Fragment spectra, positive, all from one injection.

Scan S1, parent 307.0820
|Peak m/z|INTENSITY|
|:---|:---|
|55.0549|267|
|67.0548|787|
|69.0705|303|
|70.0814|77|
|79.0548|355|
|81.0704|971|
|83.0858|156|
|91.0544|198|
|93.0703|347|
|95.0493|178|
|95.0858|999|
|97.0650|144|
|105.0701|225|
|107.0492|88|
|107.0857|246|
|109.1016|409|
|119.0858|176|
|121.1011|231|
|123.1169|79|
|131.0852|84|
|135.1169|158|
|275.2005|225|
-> C15H15O7+ fits the precursor and fragments; [M+H]+ of C15H14O7. Structure not assigned. Observed at 427 s.

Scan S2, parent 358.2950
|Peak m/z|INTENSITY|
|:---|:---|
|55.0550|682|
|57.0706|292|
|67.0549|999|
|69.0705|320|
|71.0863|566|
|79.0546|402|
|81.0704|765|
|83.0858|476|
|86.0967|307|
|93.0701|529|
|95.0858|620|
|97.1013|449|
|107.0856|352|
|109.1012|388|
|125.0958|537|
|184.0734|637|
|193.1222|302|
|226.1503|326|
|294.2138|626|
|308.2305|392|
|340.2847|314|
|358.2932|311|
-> The ion is best explained as C20H40NO4+. Observed at 437 s.

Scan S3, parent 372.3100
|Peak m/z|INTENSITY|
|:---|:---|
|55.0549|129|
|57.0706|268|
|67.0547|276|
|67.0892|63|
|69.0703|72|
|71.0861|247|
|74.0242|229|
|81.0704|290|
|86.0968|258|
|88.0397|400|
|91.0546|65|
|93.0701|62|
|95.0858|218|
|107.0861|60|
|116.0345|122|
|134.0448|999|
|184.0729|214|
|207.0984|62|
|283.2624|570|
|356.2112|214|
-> The ion is C21H42NO4+. Confidence 0.96. Observed at 438 s.

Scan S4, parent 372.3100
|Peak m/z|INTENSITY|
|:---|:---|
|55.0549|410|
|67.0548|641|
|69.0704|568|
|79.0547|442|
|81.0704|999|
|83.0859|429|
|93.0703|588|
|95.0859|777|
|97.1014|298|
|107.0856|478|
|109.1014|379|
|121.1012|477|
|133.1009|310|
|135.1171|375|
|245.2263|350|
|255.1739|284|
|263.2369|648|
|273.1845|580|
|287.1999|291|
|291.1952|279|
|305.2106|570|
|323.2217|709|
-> Lipid MG 18:2 (C21H38O4, [M+NH4]+); chains and positions are not fixed. Confidence 0.93. Observed at 448 s.

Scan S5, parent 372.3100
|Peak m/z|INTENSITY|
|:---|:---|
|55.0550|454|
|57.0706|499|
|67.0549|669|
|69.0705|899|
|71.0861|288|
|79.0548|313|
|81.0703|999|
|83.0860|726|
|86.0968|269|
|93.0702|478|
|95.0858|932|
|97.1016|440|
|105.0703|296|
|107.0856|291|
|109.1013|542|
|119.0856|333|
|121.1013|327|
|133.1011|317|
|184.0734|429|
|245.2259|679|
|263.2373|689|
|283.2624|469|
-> Precursor ion composition C21H42NO4+; no structure assigned. Observed at 454 s.

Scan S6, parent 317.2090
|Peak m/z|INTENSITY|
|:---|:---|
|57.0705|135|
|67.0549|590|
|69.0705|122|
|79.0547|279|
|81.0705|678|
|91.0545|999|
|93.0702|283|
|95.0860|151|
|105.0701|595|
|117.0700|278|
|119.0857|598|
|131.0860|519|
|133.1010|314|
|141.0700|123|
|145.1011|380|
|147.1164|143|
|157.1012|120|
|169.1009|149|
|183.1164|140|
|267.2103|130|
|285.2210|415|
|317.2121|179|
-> Tentative composition C20H29O3+. Confidence 0.87. Observed at 455 s.

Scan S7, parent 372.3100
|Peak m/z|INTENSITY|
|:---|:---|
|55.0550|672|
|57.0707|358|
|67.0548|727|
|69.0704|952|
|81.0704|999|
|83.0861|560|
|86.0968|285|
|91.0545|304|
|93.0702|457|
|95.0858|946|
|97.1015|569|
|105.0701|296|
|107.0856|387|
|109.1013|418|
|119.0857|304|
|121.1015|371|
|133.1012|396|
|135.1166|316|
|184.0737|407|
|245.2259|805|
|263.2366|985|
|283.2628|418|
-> Precursor ion composition C21H42NO4+; no structure assigned. Observed at 455 s.

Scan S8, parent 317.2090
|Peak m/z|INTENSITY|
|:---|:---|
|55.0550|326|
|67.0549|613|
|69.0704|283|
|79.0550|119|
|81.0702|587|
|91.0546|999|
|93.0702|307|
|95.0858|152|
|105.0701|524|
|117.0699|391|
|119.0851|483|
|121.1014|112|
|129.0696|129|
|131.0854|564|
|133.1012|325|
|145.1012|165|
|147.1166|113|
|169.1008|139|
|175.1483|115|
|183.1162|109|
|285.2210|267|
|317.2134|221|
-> Tentative composition C20H29O3+. Confidence 0.81. Observed at 456 s.

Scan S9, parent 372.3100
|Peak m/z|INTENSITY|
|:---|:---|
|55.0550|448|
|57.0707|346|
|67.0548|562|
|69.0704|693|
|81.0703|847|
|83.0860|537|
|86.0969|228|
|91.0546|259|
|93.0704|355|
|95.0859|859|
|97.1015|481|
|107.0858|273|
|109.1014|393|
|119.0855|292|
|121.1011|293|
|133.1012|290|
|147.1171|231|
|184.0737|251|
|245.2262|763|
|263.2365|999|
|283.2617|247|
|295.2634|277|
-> The ion is C21H42NO4+. Confidence 1.00. Observed at 456 s.

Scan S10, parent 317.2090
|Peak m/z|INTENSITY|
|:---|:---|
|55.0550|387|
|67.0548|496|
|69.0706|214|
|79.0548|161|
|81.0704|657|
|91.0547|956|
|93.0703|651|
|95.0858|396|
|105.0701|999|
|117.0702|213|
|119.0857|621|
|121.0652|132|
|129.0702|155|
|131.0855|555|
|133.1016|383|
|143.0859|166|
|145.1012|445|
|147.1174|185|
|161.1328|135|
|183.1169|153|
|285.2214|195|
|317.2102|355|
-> The ion is C20H29O3+. Confidence 1.00. Observed at 457 s.

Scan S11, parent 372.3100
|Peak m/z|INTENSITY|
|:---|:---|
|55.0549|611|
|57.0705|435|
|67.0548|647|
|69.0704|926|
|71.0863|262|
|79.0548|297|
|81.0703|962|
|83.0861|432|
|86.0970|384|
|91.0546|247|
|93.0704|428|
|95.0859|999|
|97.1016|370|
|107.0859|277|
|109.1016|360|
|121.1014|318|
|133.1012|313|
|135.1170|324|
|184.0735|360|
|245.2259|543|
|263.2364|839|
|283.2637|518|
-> Level 3: related to the [M+CH3CN+H]+ ion of Neodihydroprotolichesterinic acid, CC1C(=O)OC(CCCCCCCCCC(C)(C)C)C1C(=O)O, with +H4 (+4.0313 Da). Likely C19H38O4, observed as [M+CH3CN+H]+. The formula is firmer than the structure. Observed at 458 s.

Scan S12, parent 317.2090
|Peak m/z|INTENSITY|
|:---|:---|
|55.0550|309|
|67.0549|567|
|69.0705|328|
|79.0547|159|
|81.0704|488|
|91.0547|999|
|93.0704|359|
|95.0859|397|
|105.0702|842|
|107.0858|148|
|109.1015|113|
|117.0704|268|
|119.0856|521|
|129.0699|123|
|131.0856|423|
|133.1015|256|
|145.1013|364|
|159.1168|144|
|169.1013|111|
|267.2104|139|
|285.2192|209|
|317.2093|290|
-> Likely formula C20H28O3 ([M+H]+, ion C20H29O3+). Confidence 0.78. Observed at 458 s.

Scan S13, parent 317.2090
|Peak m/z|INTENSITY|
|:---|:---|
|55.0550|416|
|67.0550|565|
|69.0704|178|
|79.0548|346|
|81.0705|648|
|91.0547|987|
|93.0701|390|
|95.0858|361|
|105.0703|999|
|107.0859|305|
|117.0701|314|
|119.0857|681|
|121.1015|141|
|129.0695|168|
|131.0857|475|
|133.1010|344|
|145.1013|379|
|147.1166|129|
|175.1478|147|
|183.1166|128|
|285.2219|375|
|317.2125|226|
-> Likely formula C20H28O3 ([M+H]+, ion C20H29O3+). Confidence 0.75. Observed at 460 s.
Possible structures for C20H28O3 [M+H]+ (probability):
10% CC(C)c1ccc2c(c1)C(O)CC1C(C)(C(=O)O)CCCC21C
90% other

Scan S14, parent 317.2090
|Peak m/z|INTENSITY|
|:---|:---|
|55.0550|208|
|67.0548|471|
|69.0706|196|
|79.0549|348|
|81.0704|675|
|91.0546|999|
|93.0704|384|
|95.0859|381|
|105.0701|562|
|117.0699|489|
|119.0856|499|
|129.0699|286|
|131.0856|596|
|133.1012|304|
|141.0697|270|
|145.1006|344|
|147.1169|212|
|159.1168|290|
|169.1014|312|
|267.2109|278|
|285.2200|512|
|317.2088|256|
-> Tentative composition C20H29O3+. Confidence 0.81. Observed at 461 s.

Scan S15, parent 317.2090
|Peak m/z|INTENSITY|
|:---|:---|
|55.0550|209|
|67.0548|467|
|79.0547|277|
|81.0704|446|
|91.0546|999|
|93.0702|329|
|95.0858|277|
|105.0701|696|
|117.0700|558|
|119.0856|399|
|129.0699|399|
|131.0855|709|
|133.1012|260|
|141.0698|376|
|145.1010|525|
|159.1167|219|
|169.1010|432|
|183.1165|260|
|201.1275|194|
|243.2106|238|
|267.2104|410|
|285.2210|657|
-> Tentative composition C20H29O3+. Confidence 0.81. Observed at 462 s.

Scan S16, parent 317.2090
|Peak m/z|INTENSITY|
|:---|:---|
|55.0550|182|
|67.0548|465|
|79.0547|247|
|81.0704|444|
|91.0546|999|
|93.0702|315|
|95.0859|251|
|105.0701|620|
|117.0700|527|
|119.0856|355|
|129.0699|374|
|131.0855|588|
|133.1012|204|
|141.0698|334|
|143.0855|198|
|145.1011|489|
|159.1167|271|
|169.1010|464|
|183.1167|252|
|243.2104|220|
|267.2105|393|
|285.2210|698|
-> Tentative composition C20H29O3+. Confidence 0.81. Observed at 463 s.

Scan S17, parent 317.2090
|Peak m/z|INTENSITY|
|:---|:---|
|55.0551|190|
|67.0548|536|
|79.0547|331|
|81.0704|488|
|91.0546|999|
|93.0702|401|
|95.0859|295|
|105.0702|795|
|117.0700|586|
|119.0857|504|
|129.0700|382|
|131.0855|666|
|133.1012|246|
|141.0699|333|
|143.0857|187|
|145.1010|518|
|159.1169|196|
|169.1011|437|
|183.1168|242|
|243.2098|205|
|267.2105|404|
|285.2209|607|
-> Tentative composition C20H29O3+. Confidence 0.81. Observed at 464 s.

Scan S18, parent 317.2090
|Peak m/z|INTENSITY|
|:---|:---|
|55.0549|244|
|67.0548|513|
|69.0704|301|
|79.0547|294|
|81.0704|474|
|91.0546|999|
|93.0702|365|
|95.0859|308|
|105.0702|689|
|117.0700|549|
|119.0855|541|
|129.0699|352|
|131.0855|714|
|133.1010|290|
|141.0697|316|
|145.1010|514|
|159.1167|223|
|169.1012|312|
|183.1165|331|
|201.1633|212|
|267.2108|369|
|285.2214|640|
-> Tentative composition C20H29O3+. Confidence 0.81. Observed at 466 s.

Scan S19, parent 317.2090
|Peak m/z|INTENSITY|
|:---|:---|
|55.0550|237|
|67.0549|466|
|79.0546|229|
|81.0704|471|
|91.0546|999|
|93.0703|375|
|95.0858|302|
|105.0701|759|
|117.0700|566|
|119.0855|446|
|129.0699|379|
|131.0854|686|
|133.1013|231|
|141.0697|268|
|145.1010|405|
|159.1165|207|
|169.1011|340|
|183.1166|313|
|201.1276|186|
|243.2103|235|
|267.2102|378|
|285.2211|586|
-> Tentative composition C20H29O3+. Confidence 0.81. Observed at 467 s.

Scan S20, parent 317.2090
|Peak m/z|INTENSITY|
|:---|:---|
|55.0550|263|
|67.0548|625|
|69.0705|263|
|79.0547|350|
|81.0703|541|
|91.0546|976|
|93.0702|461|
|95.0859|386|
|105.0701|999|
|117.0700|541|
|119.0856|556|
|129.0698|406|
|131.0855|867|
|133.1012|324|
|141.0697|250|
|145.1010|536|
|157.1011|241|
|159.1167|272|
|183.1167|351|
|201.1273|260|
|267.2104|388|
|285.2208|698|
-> Tentative composition C20H29O3+. Confidence 0.81. Observed at 468 s.

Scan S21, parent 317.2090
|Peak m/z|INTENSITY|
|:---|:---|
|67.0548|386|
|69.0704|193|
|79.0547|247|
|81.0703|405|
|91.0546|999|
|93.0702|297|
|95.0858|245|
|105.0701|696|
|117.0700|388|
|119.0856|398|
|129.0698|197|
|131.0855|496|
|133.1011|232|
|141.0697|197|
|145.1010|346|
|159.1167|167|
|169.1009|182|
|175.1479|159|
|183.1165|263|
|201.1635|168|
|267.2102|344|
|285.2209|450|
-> Tentative composition C20H29O3+. Confidence 0.81. Observed at 471 s.

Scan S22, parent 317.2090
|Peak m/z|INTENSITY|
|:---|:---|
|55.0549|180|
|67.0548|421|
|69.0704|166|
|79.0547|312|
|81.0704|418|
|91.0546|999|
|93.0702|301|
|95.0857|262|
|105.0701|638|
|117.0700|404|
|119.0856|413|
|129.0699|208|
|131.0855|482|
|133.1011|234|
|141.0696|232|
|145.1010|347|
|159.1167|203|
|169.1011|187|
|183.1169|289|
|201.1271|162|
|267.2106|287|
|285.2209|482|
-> Tentative composition C20H29O3+. Confidence 0.81. Observed at 472 s.

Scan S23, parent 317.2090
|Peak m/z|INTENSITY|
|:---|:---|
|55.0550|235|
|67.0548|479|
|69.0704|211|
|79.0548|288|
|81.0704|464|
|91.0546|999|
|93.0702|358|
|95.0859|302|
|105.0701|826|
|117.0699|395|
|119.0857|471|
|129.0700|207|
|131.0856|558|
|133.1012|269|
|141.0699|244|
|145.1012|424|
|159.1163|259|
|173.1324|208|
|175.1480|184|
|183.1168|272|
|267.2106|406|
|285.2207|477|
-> Tentative composition C20H29O3+. Confidence 0.81. Observed at 473 s.

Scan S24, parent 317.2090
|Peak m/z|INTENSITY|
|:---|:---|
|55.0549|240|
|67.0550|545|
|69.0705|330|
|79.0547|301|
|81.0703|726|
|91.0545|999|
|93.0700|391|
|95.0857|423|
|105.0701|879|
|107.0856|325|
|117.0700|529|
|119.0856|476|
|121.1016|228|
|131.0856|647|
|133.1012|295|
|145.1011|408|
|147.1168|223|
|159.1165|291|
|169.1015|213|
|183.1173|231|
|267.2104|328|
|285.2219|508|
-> Tentative composition C20H29O3+. Confidence 0.81. Observed at 474 s.

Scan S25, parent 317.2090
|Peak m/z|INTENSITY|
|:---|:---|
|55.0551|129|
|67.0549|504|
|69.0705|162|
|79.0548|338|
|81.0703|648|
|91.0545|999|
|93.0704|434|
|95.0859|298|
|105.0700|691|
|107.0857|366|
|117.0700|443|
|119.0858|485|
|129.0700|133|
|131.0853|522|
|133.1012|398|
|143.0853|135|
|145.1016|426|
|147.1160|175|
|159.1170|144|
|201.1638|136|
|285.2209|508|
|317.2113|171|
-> Tentative composition C20H29O3+. Confidence 0.81. Observed at 475 s.

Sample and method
Species: Papio
Acquired on: Q Exactive
Preparation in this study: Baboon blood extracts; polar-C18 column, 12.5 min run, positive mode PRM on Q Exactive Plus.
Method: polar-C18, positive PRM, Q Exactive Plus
Material: blood
Dataset: Massive UTEP BB Pos PRM 04192019
MassIVE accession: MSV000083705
